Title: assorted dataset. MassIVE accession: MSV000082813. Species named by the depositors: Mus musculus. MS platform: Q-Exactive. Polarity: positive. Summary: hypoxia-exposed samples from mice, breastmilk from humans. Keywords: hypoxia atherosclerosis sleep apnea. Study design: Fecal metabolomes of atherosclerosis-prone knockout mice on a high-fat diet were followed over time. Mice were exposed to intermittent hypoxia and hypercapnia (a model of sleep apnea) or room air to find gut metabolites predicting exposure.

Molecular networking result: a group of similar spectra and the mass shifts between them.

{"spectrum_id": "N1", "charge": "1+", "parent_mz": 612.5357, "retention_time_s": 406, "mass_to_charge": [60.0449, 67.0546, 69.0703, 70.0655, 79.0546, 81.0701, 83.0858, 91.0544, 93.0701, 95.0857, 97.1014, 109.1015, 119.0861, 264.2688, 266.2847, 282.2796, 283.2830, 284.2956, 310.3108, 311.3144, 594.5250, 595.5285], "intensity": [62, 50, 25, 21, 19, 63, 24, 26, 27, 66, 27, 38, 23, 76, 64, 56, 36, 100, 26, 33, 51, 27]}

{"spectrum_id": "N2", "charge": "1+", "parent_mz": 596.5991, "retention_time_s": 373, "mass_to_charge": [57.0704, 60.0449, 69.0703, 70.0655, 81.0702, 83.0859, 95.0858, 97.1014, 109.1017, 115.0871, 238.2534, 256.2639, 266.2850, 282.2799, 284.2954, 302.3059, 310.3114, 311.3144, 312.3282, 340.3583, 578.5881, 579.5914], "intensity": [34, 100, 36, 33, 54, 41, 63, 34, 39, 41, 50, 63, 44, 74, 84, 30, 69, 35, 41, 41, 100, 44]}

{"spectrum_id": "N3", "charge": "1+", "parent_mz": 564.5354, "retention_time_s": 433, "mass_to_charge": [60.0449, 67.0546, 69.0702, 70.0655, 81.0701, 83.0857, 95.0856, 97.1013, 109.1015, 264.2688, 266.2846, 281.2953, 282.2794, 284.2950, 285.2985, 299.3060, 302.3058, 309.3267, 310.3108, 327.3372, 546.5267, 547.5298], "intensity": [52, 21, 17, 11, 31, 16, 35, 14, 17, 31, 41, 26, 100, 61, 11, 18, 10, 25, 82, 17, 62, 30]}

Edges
N1 = N3 +C4 (48.0003)
N2 = N3 +C2H8 (32.0637)

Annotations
N3: Level 3: Cer 18:1;O2/18:1 | C36H69NO3 | [M+H]+.
N1: Ion formula probably C40H70NO3+. Another ion of the same compound would help confirm this.
N2: C38H78NO3+; most likely C38H77NO3 as [M+H]+. No structure assigned. Likely class: Sphingolipids.
